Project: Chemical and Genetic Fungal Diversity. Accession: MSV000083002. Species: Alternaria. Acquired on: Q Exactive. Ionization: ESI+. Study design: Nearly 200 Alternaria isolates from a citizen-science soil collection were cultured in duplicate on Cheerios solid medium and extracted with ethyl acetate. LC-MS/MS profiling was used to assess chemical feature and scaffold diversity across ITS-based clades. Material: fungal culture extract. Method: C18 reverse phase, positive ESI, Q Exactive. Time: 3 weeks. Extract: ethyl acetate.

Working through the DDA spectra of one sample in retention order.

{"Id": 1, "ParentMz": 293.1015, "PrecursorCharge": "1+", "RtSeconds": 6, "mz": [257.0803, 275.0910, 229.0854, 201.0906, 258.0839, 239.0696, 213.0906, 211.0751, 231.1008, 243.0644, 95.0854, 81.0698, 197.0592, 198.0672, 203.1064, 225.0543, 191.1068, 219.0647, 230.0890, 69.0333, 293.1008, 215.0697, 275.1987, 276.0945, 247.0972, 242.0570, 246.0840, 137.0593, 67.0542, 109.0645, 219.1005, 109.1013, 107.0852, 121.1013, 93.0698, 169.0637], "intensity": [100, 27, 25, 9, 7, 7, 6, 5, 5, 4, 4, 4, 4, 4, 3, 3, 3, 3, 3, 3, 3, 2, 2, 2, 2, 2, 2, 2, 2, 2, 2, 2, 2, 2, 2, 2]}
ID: Tentative: Altenuene (C15H16O6, [M+H]+), O(C)c1cc(O)c2c(c1)C1=CC(O)C(O)CC1(C)OC2=O, or a close isomer.
Fragment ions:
  69.0333 C4H5O+
  169.0637 C12H9O+
  191.1068 C12H15O2+
  197.0592 C13H9O2+
  201.0906 C13H13O2+
  203.1064 C13H15O2+
  211.0751 C14H11O2+
  213.0906 C14H13O2+
  215.0697 C13H11O3+
  225.0543 C14H9O3+
  229.0854 C14H13O3+
  231.1008 C14H15O3+
  239.0696 C15H11O3+
  257.0803 C15H13O4+
  275.0910 C15H15O5+
  293.1008 C15H17O6+ (precursor)

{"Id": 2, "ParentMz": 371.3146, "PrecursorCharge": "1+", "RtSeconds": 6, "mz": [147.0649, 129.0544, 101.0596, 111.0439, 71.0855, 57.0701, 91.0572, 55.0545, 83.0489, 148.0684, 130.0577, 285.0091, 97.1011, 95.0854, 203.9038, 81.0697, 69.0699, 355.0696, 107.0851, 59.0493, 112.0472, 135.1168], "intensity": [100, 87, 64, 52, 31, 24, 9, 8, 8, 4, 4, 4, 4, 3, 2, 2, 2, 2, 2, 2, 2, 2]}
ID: Di(2-ethylhexyl) adipate, C22H42O4, [M+H]+, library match (level 2). SMILES CCCCC(CC)COC(=O)CCCCC(=O)OCC(CC)CCCC. (Lipids and lipid-like molecules / Fatty Acyls).
Fragment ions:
  55.0545 C4H7+
  57.0701 C4H9+
  71.0855 C5H11+
  83.0489 C5H7O+
  101.0596 C5H9O2+
  111.0439 C6H7O2+
  129.0544 C6H9O3+
  147.0649 C6H11O4+

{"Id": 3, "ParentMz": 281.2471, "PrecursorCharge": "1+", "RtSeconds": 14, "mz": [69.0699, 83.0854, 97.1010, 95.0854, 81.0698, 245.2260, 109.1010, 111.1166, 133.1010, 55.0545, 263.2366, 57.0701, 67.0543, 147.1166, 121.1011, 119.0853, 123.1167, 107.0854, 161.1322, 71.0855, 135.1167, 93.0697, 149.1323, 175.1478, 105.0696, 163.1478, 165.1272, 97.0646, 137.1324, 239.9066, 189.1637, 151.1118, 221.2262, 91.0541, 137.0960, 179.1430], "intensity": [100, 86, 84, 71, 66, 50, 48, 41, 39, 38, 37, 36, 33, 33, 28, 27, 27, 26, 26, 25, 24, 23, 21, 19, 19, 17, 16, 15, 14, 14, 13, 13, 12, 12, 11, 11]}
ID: Composition C18H33O2+; not identified further. Likely class: Fatty Acyls.
Fragment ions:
  55.0545 C4H7+
  57.0701 C4H9+
  67.0543 C5H7+
  69.0699 C5H9+
  71.0855 C5H11+
  81.0698 C6H9+
  83.0854 C6H11+
  91.0541 C7H7+
  93.0697 C7H9+
  95.0854 C7H11+
  97.0646 C6H9O+
  97.1010 C7H13+
  105.0696 C8H9+
  107.0854 C8H11+
  109.1010 C8H13+
  111.1166 C8H15+
  119.0853 C9H11+
  121.1011 C9H13+
  123.1167 C9H15+
  133.1010 C10H13+
  135.1167 C10H15+
  137.0960 C9H13O+
  137.1324 C10H17+
  147.1166 C11H15+
  149.1323 C11H17+
  151.1118 C10H15O+
  163.1478 C12H19+
  165.1272 C11H17O+
  179.1430 C12H19O+
  221.2262 C16H29+
  245.2260 C18H29+
  263.2366 C18H31O+

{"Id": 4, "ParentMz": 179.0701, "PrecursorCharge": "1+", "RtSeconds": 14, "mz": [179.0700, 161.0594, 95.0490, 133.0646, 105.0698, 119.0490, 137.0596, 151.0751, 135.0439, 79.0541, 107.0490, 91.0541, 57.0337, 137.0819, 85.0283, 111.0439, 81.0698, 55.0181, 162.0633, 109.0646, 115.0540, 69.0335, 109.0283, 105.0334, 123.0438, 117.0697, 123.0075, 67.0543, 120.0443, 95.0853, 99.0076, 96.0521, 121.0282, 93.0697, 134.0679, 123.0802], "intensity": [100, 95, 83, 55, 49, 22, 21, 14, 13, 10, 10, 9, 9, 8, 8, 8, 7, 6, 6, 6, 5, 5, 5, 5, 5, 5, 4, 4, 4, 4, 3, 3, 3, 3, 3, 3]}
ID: Composition C10H11O3+; not identified further.
Fragment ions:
  55.0181 C3H3O+
  57.0337 C3H5O+
  67.0543 C5H7+
  69.0335 C4H5O+
  79.0541 C6H7+
  81.0698 C6H9+
  85.0283 C4H5O2+
  91.0541 C7H7+
  95.0490 C6H7O+
  95.0853 C7H11+
  105.0334 C7H5O+
  105.0698 C8H9+
  107.0490 C7H7O+
  109.0283 C6H5O2+
  109.0646 C7H9O+
  111.0439 C6H7O2+
  115.0540 C9H7+
  117.0697 C9H9+
  119.0490 C8H7O+
  123.0438 C7H7O2+
  133.0646 C9H9O+
  135.0439 C8H7O2+
  137.0596 C8H9O2+
  151.0751 C9H11O2+
  161.0594 C10H9O2+
  179.0700 C10H11O3+ (precursor)

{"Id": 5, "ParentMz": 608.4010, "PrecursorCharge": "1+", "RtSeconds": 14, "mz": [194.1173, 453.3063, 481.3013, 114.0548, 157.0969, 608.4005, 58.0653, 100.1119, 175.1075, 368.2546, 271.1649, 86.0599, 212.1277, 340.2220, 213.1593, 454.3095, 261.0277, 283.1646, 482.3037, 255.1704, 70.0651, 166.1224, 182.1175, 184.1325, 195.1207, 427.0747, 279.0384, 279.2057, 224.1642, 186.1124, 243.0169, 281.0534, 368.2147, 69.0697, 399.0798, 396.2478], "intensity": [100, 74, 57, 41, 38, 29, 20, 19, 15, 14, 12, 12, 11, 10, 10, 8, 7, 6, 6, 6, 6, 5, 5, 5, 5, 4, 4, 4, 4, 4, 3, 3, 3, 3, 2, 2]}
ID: Ion C31H54N5O7+, likely [M+H]+ of C31H53N5O7; structure open. Likely class: Peptidomimetics.
Possible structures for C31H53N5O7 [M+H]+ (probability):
  CCC(C)C1NC(=O)C2CCCN2C(=O)C(C(C)CC)OC(=O)CCNC(=O)C(C)N(C)C(=O)C(C(C)CC)N(C)C1=O: 0.07
  CCC(C)C1N=C(O)C2CCCN2C(=O)C(CC(C)C)OC(=O)CCN=C(O)C(C)N(C)C(=O)C(C(C)CC)N(C)C1=O: 0.06
  other: 0.87
Fragment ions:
  58.0653 C3H8N+
  70.0651 C4H8N+
  86.0599 C4H8NO+
  100.1119 C6H14N+
  114.0548 C5H8NO2+
  157.0969 C7H13N2O2+
  166.1224 C10H16NO+
  175.1075 C7H15N2O3+
  182.1175 C10H16NO2+
  184.1325 C10H18NO2+
  194.1173 C11H16NO2+
  212.1277 C11H18NO3+
  213.1593 C11H21N2O2+
  224.1642 C13H22NO2+
  255.1704 C13H23N2O3+
  271.1649 C13H23N2O4+
  279.2057 C16H27N2O2+
  283.1646 C14H23N2O4+
  340.2220 C17H30N3O4+
  368.2546 C19H34N3O4+
  453.3063 C23H41N4O5+
  481.3013 C24H41N4O6+
  608.4005 C31H54N5O7+ (precursor)

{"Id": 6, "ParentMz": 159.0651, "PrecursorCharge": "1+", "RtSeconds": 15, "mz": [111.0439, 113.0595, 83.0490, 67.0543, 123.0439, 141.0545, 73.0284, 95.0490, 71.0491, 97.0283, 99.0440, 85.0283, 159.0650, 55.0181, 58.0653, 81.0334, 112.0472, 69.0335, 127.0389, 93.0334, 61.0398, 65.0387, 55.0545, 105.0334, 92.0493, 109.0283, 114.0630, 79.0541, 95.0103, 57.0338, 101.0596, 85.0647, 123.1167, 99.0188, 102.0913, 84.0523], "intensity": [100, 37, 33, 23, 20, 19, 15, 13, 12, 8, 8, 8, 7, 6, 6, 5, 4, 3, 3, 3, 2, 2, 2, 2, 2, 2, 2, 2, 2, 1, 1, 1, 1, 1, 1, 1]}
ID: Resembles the [M+H-H2O]+ spectrum of Quinic acid (O=C(O)C1(O)CC(O)C(O)C(O)C1, m/z 175.0601); the precursor differs by -O. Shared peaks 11, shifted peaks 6. Ion formula C7H11O4+. The scaffold is a hypothesis.
Fragment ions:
  55.0181 C3H3O+
  55.0545 C4H7+
  65.0387 C5H5+
  67.0543 C5H7+
  69.0335 C4H5O+
  71.0491 C4H7O+
  79.0541 C6H7+
  81.0334 C5H5O+
  83.0490 C5H7O+
  85.0283 C4H5O2+
  85.0647 C5H9O+
  93.0334 C6H5O+
  95.0490 C6H7O+
  97.0283 C5H5O2+
  99.0440 C5H7O2+
  101.0596 C5H9O2+
  105.0334 C7H5O+
  111.0439 C6H7O2+
  113.0595 C6H9O2+
  123.0439 C7H7O2+
  141.0545 C7H9O3+
  159.0650 C7H11O4+ (precursor)

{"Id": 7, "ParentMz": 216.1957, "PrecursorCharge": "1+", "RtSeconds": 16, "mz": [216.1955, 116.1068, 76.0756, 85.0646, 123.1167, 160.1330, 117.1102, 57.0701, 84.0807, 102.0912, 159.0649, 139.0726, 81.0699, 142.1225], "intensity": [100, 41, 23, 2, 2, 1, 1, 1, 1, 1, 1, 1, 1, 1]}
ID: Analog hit: 4-Hydroxy-1-(2-hydroxyethyl)-2,2,6,6-tetramethylpiperidine | CC1(C)CC(O)CC(C)(C)N1CCO | [M+H]+ | delta +14.0157 | +CH2. (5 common, 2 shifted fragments) Ion C12H26NO2+, neutral C12H25NO2. The link is tentative.
Fragment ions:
  57.0701 C4H9+
  76.0756 C3H10NO+
  81.0699 C6H9+
  84.0807 C5H10N+
  85.0646 C5H9O+
  102.0912 C5H12NO+
  116.1068 C6H14NO+
  123.1167 C9H15+
  216.1955 C12H26NO2+ (precursor)

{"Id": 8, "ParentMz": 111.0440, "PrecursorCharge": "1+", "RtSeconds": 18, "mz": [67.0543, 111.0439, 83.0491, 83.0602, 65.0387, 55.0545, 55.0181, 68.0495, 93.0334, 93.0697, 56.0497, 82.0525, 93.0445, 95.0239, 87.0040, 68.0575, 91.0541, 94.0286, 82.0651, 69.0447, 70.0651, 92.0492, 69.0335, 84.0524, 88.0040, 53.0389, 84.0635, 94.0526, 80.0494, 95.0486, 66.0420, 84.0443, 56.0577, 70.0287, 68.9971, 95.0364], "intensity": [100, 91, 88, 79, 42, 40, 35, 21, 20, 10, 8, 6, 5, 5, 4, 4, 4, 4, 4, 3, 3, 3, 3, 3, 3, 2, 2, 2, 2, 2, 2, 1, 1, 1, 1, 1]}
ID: Composition C6H7O2+; not identified further.
Fragment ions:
  55.0181 C3H3O+
  55.0545 C4H7+
  65.0387 C5H5+
  67.0543 C5H7+
  83.0491 C5H7O+
  93.0334 C6H5O+
  111.0439 C6H7O2+ (precursor)

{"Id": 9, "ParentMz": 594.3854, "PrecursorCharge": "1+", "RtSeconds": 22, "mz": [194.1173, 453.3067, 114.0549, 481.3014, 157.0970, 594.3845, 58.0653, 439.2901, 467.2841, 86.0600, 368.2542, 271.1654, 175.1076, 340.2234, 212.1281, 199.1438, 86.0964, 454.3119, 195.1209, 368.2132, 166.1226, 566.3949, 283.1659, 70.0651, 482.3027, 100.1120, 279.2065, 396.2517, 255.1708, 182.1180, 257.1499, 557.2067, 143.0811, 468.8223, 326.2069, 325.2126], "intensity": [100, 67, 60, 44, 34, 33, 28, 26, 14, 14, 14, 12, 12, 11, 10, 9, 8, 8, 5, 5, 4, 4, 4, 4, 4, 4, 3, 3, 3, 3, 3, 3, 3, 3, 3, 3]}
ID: Ion C30H52N5O7+, likely [M+H]+ of C30H51N5O7; structure open. Likely class: Peptidomimetics.
Possible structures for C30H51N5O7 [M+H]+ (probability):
  Destruxin B, CCC(C)C1N=C(O)C2CCCN2C(=O)C(CC(C)C)OC(=O)CCN=C(O)C(C)N(C)C(=O)C(C(C)C)N(C)C1=O: 0.10
  Bursaphelocide-B, CCC(C)C1N=C(O)C2CCCN2C(=O)C(C(C)CC)OC(=O)CCN=C(O)C(C)N(C)C(=O)C(C(C)C)N(C)C1=O: 0.05
  other: 0.85
Fragment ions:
  58.0653 C3H8N+
  86.0600 C4H8NO+
  86.0964 C5H12N+
  114.0549 C5H8NO2+
  157.0970 C7H13N2O2+
  166.1226 C10H16NO+
  175.1076 C7H15N2O3+
  194.1173 C11H16NO2+
  199.1438 C10H19N2O2+
  212.1281 C11H18NO3+
  271.1654 C13H23N2O4+
  340.2234 C17H30N3O4+
  368.2132 C13H30N5O7+
  368.2542 C19H34N3O4+
  439.2901 C22H39N4O5+
  453.3067 C23H41N4O5+
  481.3014 C24H41N4O6+
  594.3845 C30H52N5O7+ (precursor)

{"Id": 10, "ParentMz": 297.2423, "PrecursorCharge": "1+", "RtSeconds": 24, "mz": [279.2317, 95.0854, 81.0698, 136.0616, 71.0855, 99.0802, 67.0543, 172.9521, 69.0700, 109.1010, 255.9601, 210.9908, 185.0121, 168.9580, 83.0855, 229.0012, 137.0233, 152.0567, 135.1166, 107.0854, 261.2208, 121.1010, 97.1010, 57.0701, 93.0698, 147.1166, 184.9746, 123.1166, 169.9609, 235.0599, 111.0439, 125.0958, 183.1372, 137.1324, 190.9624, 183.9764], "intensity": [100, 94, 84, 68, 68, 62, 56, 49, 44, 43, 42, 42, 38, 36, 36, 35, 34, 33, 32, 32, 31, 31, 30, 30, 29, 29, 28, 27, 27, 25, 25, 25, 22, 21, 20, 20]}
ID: Composition C18H33O3+; not identified further.
Fragment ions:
  57.0701 C4H9+
  67.0543 C5H7+
  69.0700 C5H9+
  71.0855 C5H11+
  81.0698 C6H9+
  83.0855 C6H11+
  93.0698 C7H9+
  95.0854 C7H11+
  97.1010 C7H13+
  99.0802 C6H11O+
  107.0854 C8H11+
  109.1010 C8H13+
  111.0439 C6H7O2+
  121.1010 C9H13+
  123.1166 C9H15+
  125.0958 C8H13O+
  135.1166 C10H15+
  137.1324 C10H17+
  147.1166 C11H15+
  183.1372 C11H19O2+
  261.2208 C18H29O+
  279.2317 C18H31O2+

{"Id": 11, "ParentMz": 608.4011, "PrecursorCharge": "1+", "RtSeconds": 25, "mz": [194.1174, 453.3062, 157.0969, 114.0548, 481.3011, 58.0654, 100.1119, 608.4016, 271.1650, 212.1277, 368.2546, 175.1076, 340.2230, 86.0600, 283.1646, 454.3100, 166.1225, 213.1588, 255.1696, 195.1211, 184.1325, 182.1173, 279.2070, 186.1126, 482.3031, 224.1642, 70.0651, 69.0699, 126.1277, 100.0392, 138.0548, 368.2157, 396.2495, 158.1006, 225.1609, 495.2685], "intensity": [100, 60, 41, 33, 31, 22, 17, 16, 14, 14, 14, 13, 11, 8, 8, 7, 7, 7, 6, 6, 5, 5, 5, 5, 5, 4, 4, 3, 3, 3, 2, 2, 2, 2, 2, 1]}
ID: Ion C31H54N5O7+, likely [M+H]+ of C31H53N5O7; structure open. Likely class: Peptidomimetics.
Possible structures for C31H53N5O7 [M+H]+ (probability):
  CCC(C)C1NC(=O)C2CCCN2C(=O)C(C(C)CC)OC(=O)CCNC(=O)C(C)N(C)C(=O)C(C(C)CC)N(C)C1=O: 0.07
  CCC(C)C1N=C(O)C2CCCN2C(=O)C(CC(C)C)OC(=O)CCN=C(O)C(C)N(C)C(=O)C(C(C)CC)N(C)C1=O: 0.06
  other: 0.87
Fragment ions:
  58.0654 C3H8N+
  86.0600 C4H8NO+
  100.1119 C6H14N+
  114.0548 C5H8NO2+
  157.0969 C7H13N2O2+
  166.1225 C10H16NO+
  175.1076 C7H15N2O3+
  182.1173 C10H16NO2+
  184.1325 C10H18NO2+
  186.1126 C9H16NO3+
  194.1174 C11H16NO2+
  212.1277 C11H18NO3+
  213.1588 C11H21N2O2+
  224.1642 C13H22NO2+
  255.1696 C13H23N2O3+
  271.1650 C13H23N2O4+
  279.2070 C16H27N2O2+
  283.1646 C14H23N2O4+
  340.2230 C17H30N3O4+
  368.2546 C19H34N3O4+
  453.3062 C23H41N4O5+
  481.3011 C24H41N4O6+
  608.4016 C31H54N5O7+ (precursor)

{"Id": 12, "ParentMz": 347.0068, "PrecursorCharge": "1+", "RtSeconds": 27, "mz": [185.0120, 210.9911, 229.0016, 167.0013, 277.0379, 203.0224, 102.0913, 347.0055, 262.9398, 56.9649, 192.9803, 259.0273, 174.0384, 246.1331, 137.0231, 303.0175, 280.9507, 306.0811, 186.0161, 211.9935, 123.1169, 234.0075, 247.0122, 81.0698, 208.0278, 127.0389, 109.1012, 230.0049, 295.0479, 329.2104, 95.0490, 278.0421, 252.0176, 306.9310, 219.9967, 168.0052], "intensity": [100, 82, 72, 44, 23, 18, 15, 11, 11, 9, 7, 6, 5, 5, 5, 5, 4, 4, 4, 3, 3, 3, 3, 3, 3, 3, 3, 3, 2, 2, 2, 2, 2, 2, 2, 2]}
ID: No confident match or formula.

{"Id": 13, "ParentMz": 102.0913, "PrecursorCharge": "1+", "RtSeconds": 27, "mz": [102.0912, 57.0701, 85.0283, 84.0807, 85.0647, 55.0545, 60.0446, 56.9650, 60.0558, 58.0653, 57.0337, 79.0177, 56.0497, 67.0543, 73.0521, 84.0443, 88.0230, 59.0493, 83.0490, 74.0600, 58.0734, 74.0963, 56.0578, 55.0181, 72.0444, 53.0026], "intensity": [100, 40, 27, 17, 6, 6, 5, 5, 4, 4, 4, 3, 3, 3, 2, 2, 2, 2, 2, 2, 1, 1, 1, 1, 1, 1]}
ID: Composition C5H12NO+; not identified further.
Fragment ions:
  55.0545 C4H7+
  56.0497 C3H6N+
  57.0337 C3H5O+
  57.0701 C4H9+
  58.0653 C3H8N+
  59.0493 C3H7O+
  60.0446 C2H6NO+
  67.0543 C5H7+
  84.0807 C5H10N+
  85.0647 C5H9O+
  102.0912 C5H12NO+ (precursor)

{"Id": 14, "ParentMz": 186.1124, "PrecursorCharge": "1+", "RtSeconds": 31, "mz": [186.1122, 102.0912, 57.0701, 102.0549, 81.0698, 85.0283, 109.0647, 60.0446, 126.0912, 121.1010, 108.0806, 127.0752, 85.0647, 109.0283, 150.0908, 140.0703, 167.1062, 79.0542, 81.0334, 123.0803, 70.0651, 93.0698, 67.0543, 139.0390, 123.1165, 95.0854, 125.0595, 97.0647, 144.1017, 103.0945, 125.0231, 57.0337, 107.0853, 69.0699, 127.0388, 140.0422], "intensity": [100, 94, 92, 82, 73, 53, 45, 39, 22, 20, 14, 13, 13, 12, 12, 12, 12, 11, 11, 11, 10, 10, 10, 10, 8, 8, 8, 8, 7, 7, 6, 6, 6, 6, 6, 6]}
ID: Composition C9H16NO3+; not identified further.
Fragment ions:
  57.0337 C3H5O+
  57.0701 C4H9+
  60.0446 C2H6NO+
  67.0543 C5H7+
  69.0699 C5H9+
  70.0651 C4H8N+
  79.0542 C6H7+
  81.0334 C5H5O+
  81.0698 C6H9+
  85.0283 C4H5O2+
  85.0647 C5H9O+
  93.0698 C7H9+
  95.0854 C7H11+
  97.0647 C6H9O+
  102.0549 C4H8NO2+
  102.0912 C5H12NO+
  107.0853 C8H11+
  108.0806 C7H10N+
  109.0283 C6H5O2+
  109.0647 C7H9O+
  123.0803 C8H11O+
  125.0595 C7H9O2+
  126.0912 C7H12NO+
  127.0388 C6H7O3+
  127.0752 C7H11O2+
  140.0703 C7H10NO2+
  144.1017 C7H14NO2+
  150.0908 C9H12NO+
  186.1122 C9H16NO3+ (precursor)

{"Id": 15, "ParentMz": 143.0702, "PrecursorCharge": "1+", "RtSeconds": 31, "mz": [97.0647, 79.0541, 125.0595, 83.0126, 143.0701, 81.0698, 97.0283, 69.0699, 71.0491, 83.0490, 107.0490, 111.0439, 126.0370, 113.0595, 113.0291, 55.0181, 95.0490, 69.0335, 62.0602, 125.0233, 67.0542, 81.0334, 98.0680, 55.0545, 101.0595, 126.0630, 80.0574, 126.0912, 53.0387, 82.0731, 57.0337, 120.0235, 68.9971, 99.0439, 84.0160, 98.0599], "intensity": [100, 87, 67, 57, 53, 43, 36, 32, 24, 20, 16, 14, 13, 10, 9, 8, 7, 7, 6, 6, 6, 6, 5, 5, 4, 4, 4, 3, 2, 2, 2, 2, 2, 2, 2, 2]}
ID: Composition C7H11O3+; not identified further.
Fragment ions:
  55.0181 C3H3O+
  55.0545 C4H7+
  67.0542 C5H7+
  69.0335 C4H5O+
  69.0699 C5H9+
  71.0491 C4H7O+
  79.0541 C6H7+
  81.0334 C5H5O+
  81.0698 C6H9+
  83.0126 C4H3O2+
  83.0490 C5H7O+
  95.0490 C6H7O+
  97.0283 C5H5O2+
  97.0647 C6H9O+
  101.0595 C5H9O2+
  107.0490 C7H7O+
  111.0439 C6H7O2+
  113.0595 C6H9O2+
  125.0595 C7H9O2+
  143.0701 C7H11O3+ (precursor)

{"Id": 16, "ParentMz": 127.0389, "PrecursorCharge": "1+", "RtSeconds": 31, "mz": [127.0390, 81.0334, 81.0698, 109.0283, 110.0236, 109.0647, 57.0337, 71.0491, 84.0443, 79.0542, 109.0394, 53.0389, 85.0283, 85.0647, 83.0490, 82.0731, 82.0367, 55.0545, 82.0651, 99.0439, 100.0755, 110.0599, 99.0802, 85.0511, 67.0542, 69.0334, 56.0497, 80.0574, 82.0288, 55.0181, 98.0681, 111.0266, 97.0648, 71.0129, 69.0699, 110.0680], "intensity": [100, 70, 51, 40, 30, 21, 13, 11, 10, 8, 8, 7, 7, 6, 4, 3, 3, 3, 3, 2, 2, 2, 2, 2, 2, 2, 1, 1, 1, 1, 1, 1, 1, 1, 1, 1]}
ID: Composition C6H7O3+; not identified further.
Fragment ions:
  53.0389 C4H5+
  55.0545 C4H7+
  57.0337 C3H5O+
  71.0491 C4H7O+
  81.0334 C5H5O+
  83.0490 C5H7O+
  85.0283 C4H5O2+
  109.0283 C6H5O2+
  127.0390 C6H7O3+ (precursor)

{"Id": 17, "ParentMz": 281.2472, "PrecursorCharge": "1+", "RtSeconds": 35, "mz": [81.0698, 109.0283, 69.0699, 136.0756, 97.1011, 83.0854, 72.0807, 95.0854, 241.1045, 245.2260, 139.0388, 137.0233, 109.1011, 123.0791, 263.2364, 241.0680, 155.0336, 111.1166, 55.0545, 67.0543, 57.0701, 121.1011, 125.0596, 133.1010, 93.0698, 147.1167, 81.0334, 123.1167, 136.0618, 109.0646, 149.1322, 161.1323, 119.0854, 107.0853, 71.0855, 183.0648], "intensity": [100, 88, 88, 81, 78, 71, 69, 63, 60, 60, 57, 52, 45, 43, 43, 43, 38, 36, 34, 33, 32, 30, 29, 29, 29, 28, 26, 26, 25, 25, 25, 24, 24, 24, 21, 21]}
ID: Composition C18H33O2+; not identified further.
Fragment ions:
  55.0545 C4H7+
  57.0701 C4H9+
  67.0543 C5H7+
  69.0699 C5H9+
  71.0855 C5H11+
  81.0334 C5H5O+
  81.0698 C6H9+
  83.0854 C6H11+
  93.0698 C7H9+
  95.0854 C7H11+
  97.1011 C7H13+
  107.0853 C8H11+
  109.0646 C7H9O+
  109.1011 C8H13+
  111.1166 C8H15+
  119.0854 C9H11+
  121.1011 C9H13+
  123.1167 C9H15+
  125.0596 C7H9O2+
  133.1010 C10H13+
  147.1167 C11H15+
  149.1322 C11H17+
  245.2260 C18H29+
  263.2364 C18H31O+

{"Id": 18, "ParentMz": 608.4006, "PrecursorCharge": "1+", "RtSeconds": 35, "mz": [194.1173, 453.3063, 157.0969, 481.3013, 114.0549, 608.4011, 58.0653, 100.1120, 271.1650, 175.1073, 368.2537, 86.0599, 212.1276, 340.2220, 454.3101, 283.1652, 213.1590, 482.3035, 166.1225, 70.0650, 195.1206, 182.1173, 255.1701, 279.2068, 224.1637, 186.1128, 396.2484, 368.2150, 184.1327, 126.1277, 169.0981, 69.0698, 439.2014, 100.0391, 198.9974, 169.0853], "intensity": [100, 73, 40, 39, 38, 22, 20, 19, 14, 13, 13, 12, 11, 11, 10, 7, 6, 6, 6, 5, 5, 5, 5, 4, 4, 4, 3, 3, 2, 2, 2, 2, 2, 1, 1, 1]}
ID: Ion C31H54N5O7+, likely [M+H]+ of C31H53N5O7; structure open. Likely class: Peptidomimetics.
Possible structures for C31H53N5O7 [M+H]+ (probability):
  CCC(C)C1NC(=O)C2CCCN2C(=O)C(C(C)CC)OC(=O)CCNC(=O)C(C)N(C)C(=O)C(C(C)CC)N(C)C1=O: 0.07
  CCC(C)C1N=C(O)C2CCCN2C(=O)C(CC(C)C)OC(=O)CCN=C(O)C(C)N(C)C(=O)C(C(C)CC)N(C)C1=O: 0.06
  other: 0.87
Fragment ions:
  58.0653 C3H8N+
  70.0650 C4H8N+
  86.0599 C4H8NO+
  100.1120 C6H14N+
  114.0549 C5H8NO2+
  157.0969 C7H13N2O2+
  166.1225 C10H16NO+
  175.1073 C7H15N2O3+
  182.1173 C10H16NO2+
  194.1173 C11H16NO2+
  212.1276 C11H18NO3+
  213.1590 C11H21N2O2+
  224.1637 C13H22NO2+
  255.1701 C13H23N2O3+
  271.1650 C13H23N2O4+
  279.2068 C16H27N2O2+
  283.1652 C14H23N2O4+
  340.2220 C17H30N3O4+
  368.2537 C19H34N3O4+
  453.3063 C23H41N4O5+
  481.3013 C24H41N4O6+
  608.4011 C31H54N5O7+ (precursor)
